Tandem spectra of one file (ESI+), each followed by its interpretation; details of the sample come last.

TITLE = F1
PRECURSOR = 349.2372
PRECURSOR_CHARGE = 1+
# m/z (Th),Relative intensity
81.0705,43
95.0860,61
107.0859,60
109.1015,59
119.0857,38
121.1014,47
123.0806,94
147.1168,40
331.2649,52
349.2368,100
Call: Assigned ions: 147.1168 C11H15+, 119.0857 C9H11+, 109.1015 C8H13+, 107.0859 C8H11+, 95.0860 C7H11+, 81.0705 C6H9+. The ion is C21H33O4+. Confidence 0.99. Elutes at 10.2 min.

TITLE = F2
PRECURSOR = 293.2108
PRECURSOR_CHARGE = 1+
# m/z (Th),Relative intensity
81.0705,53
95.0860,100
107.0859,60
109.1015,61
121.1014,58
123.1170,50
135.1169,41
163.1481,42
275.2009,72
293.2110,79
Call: Assigned ions: 275.2009 C18H27O2+, 123.1170 C9H15+, 109.1015 C8H13+, 107.0859 C8H11+, 95.0860 C7H11+, 81.0705 C6H9+. The ion is C18H29O3+. Likely class: Fatty Acyls. Confidence 1.00. Elutes at 10.1 min.

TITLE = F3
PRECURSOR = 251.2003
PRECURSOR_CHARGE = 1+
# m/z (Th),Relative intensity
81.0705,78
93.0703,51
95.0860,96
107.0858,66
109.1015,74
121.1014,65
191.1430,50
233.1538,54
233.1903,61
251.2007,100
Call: Main product ions: 109.1015 C8H13+, 95.0860 C7H11+, 81.0705 C6H9+. The ion is C16H27O2+. Confidence 1.00. Elutes at 10.0 min.

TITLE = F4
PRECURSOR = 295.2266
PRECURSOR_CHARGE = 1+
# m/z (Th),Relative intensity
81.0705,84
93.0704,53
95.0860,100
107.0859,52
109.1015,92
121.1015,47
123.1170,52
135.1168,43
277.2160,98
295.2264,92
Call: Assigned ions: 277.2160 C18H29O2+, 109.1015 C8H13+, 95.0860 C7H11+, 81.0705 C6H9+. The ion is C18H31O3+. Confidence 1.00. Elutes at 10.2 min.

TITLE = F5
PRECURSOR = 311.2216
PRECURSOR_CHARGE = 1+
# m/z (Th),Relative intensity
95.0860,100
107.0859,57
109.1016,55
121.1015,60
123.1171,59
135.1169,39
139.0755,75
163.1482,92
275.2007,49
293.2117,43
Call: Fragment formulas: 163.1482 C12H19+, 139.0755 C8H11O2+, 123.1171 C9H15+, 95.0860 C7H11+. The ion is C18H31O4+. Confidence 1.00. Elutes at 10.1 min.

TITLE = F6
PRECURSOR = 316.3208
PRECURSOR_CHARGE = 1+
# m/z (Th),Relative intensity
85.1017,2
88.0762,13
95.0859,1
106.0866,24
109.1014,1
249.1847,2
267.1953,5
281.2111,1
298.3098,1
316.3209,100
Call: The ion is C19H42NO2+. Likely class: Fatty Acyls. Confidence 1.00. Elutes at 10.2 min.

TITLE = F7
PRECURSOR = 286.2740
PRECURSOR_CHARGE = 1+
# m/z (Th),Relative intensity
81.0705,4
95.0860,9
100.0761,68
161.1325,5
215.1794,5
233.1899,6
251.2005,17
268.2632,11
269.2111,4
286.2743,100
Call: Main product ions: 268.2632 C17H34NO+, 100.0761 C5H10NO+. C17H36NO2+; most likely C17H35NO2 as [M+H]+. No structure assigned. Confidence 0.78. Elutes at 9.9 min.

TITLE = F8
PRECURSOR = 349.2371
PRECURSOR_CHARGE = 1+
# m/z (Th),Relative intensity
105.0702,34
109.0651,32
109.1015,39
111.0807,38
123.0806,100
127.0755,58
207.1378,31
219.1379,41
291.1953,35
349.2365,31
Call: Fragments: 219.1379 C14H19O2+, 127.0755 C7H11O2+, 111.0807 C7H11O+, 109.1015 C8H13+. The ion is C21H33O4+. Confidence 1.00. Elutes at 10.0 min.

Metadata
Study organism: Lingulodinium
Instrument: Q Exactive
Method: positive mode
Material: sea spray aerosol (PPL extracted)
Setting: coastal pier, red tide bloom
Dataset: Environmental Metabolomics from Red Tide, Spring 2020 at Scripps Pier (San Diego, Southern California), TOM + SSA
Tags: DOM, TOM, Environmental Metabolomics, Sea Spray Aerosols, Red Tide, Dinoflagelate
